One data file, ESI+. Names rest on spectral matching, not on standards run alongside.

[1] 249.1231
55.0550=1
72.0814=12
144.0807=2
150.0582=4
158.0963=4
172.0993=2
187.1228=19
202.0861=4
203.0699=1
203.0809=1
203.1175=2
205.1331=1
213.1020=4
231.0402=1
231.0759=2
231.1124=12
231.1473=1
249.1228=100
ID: Composition C13H17N2O3+; not identified further. RT 1.5 min.

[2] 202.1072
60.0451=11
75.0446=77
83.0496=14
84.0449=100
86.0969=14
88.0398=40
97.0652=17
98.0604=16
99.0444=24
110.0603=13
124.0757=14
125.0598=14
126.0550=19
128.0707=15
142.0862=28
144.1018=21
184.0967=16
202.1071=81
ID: Unknown. RT 1.5 min.

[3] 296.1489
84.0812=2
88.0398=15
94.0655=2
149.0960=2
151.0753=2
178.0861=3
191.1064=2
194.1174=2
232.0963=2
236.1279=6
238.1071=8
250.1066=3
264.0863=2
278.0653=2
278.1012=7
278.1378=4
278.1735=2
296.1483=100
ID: Fragments: 238.1071 C12H16NO4+, 236.1279 C13H18NO3+, 178.0861 C10H12NO2+, 88.0398 C3H6NO2+. Composition C15H22NO5+; not identified further. RT 1.5 min.

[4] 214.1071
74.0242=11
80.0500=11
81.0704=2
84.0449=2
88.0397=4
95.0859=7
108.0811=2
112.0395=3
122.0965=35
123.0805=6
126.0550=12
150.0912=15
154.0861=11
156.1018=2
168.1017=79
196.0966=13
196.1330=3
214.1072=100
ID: Level 2: kainic acid | C10H15NO4 | [M+H]+ | C=C(C)C1CNC(C(=O)O)C1CC(=O)O. RT 1.5 min.

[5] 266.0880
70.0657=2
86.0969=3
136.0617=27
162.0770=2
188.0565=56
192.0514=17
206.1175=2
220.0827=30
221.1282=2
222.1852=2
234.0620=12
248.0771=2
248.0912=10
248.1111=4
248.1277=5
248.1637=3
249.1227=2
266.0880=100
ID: C10H12N5O4+; most likely C10H11N5O4 as [M+H]+. No structure assigned. RT 1.6 min.
Chance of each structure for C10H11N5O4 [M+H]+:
COC(=O)CC(Nc1ncnc2nc[nH]c12)C(=O)O (in silico) (10%)
2-(7H-purin-6-ylamino)pentanedioic acid, O=C(O)CCC(Nc1ncnc2nc[nH]c12)C(=O)O (4%)
other (86%)

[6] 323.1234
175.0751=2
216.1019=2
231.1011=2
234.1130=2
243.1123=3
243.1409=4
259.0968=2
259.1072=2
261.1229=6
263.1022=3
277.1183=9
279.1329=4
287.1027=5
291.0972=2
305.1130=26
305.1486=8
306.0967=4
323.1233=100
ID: Peaks explained: 305.1130 C15H17N2O5+, 287.1027 C15H15N2O4+, 277.1183 C14H17N2O4+, 263.1022 C13H15N2O4+. Composition C15H19N2O6+; not identified further. RT 1.6 min.

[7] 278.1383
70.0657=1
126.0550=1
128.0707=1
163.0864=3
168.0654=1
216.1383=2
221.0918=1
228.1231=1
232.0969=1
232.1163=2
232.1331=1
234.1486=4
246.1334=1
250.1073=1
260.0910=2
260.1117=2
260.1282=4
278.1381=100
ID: Fragments: 260.1282 C15H18NO3+, 234.1486 C14H20NO2+. Composition C15H20NO4+; not identified further. RT 1.6 min.

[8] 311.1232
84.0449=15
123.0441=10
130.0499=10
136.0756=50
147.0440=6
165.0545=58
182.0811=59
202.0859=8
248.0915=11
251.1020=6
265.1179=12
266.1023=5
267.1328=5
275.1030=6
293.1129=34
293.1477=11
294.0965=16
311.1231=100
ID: The precursor loses C5H7NO3 (pyroglutamic acid) to 182.0811. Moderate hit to Glutamyltyrosine, NC(CCC(=O)NC(Cc1ccc(O)cc1)C(=O)O)C(=O)O; C14H18N2O6 as [M+H]+. The formula is firmer than the structure. RT 1.6 min.

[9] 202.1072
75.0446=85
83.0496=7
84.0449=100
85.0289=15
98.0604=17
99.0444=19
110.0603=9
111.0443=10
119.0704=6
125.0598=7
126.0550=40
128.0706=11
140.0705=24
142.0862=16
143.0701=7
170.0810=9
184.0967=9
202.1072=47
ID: Peaks explained: 140.0705 C7H10NO2+, 126.0550 C6H8NO2+, 84.0449 C4H6NO+, 75.0446 C3H7O2+. Composition C9H16NO4+; not identified further. RT 1.6 min.

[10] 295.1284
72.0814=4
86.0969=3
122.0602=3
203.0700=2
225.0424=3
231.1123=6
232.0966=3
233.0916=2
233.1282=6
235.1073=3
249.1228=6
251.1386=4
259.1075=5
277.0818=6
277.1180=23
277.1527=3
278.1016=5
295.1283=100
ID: Composition C14H19N2O5+; not identified further. RT 1.6 min.

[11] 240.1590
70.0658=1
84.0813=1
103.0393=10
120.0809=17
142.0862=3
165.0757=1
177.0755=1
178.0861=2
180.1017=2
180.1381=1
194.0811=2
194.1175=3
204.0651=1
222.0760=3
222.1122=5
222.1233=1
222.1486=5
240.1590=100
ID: Composition C13H22NO3+; not identified further. RT 1.7 min.

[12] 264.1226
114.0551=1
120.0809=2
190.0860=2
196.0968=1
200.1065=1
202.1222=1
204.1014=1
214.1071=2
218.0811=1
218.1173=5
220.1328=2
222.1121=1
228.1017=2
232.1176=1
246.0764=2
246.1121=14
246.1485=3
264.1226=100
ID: Composition C14H18NO4+; not identified further. RT 1.7 min.

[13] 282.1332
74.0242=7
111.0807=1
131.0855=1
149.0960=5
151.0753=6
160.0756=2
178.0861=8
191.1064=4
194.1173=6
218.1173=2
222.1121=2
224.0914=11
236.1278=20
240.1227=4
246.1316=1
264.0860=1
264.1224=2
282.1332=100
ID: Assigned ions: 236.1278 C13H18NO3+, 224.0914 C11H14NO4+, 178.0861 C10H12NO2+, 74.0242 C2H4NO2+. C14H20NO5+; most likely C14H19NO5 as [M+H]+. No structure assigned. RT 1.7 min.
Chance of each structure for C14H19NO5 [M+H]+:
CC(=O)C=CC=C(C)C1CNC(C(=O)O)C1CC(=O)O (in silico) (22%)
other (78%)

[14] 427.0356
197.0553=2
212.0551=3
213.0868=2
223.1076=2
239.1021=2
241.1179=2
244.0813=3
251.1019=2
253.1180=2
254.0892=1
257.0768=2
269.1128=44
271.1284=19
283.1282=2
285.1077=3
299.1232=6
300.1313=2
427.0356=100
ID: No annotation. RT 1.7 min.

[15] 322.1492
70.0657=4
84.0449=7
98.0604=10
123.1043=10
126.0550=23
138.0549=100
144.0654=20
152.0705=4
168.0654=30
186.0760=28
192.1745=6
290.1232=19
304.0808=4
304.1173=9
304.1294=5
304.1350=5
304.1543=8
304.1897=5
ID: C13H24NO8+; most likely C13H23NO8 as [M+H]+. No structure assigned. RT 1.7 min.
Chance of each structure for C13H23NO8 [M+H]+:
COC(=O)C(C)OC1C(O)C(CO)OC(OC)C1NC(C)=O (30%)
CC(=O)NC1C(OCCCCC(=O)O)OC(CO)C(O)C1O (3%)
other (67%)

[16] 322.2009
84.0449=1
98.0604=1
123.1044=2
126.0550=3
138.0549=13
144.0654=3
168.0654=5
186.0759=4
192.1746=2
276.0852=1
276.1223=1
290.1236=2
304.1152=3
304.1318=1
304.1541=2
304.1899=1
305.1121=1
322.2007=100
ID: Composition C18H28NO4+; not identified further. RT 1.8 min.

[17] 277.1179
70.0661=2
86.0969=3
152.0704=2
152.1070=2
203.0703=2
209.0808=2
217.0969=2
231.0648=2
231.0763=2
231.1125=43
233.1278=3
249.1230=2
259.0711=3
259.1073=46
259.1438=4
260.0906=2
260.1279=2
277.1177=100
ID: Composition C14H17N2O4+; not identified further. RT 1.8 min.

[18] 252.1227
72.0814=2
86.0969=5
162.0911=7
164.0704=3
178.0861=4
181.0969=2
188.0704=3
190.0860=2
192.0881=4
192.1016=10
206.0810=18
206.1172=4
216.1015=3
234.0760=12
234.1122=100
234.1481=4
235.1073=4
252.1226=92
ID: C13H18NO4+; most likely C13H17NO4 as [M+H]+. No structure assigned. RT 1.8 min.

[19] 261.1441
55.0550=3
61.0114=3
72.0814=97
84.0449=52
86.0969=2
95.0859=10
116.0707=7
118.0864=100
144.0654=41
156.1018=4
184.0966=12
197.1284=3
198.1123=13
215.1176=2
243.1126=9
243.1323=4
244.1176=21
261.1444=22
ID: C11H21N2O5+; most likely C11H20N2O5 as [M+H]+. No structure assigned. RT 1.8 min.
Chance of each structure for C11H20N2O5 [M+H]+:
COC(=O)C(N)CCC(=O)NC(C(=O)O)C(C)C (in silico) (12%)
other (88%)

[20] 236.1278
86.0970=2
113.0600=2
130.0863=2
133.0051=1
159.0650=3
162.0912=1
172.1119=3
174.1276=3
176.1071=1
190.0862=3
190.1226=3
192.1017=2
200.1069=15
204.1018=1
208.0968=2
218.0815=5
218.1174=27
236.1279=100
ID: Fragment formulas: 218.1174 C13H16NO2+, 200.1069 C13H14NO+, 190.1226 C12H16NO+, 190.0862 C11H12NO2+, 174.1276 C12H16N+, 172.1119 C12H14N+. C13H18NO3+; most likely C13H17NO3 as [M+H]+. No structure assigned. RT 1.8 min.
Chance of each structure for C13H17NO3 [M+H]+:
Virosine B, O=C1C=C2CC3C(O)CC2(O1)C1CCCCN31 (8%)
O=C1C=C2CC(O)C3CC2(O1)C1CCCCN31 (4%)
other (88%)

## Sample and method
Source given for the study: environmental samples
Mass spectrometer: QExactive+
Study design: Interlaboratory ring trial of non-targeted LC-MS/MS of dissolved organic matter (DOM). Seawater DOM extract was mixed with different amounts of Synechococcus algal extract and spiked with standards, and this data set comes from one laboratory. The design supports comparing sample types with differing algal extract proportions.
Material: seawater DOM extract (SPE PPL) mixed with algal extract
Treatment: DOM plus high algal extract (45 ug)
Data set: DOM LCMS Interlab Ring Trial - Lab 9
